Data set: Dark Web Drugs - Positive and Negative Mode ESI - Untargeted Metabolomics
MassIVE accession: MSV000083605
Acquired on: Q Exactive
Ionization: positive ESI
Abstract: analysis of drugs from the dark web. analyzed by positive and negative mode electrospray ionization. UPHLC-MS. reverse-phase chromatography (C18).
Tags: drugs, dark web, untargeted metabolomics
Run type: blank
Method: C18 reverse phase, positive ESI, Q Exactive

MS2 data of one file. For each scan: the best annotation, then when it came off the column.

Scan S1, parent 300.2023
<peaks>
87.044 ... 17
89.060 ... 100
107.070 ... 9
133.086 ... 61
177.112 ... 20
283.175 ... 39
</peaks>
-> [M+NH4]+ of C12H26O7: Hexaethylene glycol, OCCOCCOCCOCCOCCOCCO. Class: Organooxygen compounds. Estimated probability 0.94. Eluted at 10.21 min.
Candidates for C12H26O7 [M+NH4]+, with the chance of each: Hexaethylene glycol, OCCOCCOCCOCCOCCOCCO 0.94; not listed 0.06

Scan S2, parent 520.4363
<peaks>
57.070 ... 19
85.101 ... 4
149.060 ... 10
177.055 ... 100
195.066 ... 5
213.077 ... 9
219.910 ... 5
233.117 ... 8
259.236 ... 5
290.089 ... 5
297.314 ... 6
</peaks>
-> C32H58NO4+; most likely C32H54O4 as [M+NH4]+. No structure assigned. Estimated probability 0.97. Eluted at 8.01 min.

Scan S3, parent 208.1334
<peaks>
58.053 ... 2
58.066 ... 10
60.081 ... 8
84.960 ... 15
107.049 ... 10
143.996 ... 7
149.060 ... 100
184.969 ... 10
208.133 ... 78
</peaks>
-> Composition C12H18NO2+; not identified further. Estimated probability 1.00. Eluted at 0.30 min.

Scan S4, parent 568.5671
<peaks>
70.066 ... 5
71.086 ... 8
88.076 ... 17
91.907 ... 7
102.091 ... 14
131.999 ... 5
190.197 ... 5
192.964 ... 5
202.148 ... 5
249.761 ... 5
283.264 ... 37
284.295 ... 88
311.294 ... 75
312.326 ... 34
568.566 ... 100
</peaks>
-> Composition C36H74NO3+; not identified further. Class: Fatty Acyls. Estimated probability 0.99. Eluted at 7.08 min.

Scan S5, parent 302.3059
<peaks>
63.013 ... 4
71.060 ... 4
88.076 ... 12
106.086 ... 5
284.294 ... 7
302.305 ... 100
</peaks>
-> C18H40NO2+; most likely C18H39NO2 as [M+H]+. No structure assigned. Estimated probability 0.93. Eluted at 7.17 min.
Candidates, with the chance of each: 2,2'-(Tetradecylimino)diethanol, CCCCCCCCCCCCCCN(CCO)CCO as [M+H]+ 0.42; stearic acid, CCCCCCCCCCCCCCCCCC(=O)O as [M+NH4]+ 0.23; not listed 0.35

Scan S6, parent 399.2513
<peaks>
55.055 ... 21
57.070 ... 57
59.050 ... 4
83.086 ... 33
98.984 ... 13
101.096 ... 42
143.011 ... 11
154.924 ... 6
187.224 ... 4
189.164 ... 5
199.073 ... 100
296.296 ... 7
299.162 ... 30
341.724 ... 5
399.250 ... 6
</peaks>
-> [M+H]+ of C18H39O7P: Tri(butoxyethyl)phosphate, CCCCOCCOP(=O)(OCCOCCCC)OCCOCCCC. Class: Organic phosphoric acids and derivatives. Estimated probability 0.97. Eluted at 5.43 min.
Candidates for C18H39O7P [M+H]+, with the chance of each: Tri(butoxyethyl)phosphate, CCCCOCCOP(=O)(OCCOCCCC)OCCOCCCC 0.97; not listed 0.03

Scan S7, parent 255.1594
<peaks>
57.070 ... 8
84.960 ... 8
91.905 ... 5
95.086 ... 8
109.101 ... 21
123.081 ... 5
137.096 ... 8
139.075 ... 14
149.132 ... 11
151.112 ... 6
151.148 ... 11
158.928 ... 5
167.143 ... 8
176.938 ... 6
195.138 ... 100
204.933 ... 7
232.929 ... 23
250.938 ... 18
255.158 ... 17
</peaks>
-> C14H23O4+; most likely C14H22O4 as [M+H]+. No structure assigned. Estimated probability 0.90. Eluted at 4.11 min.
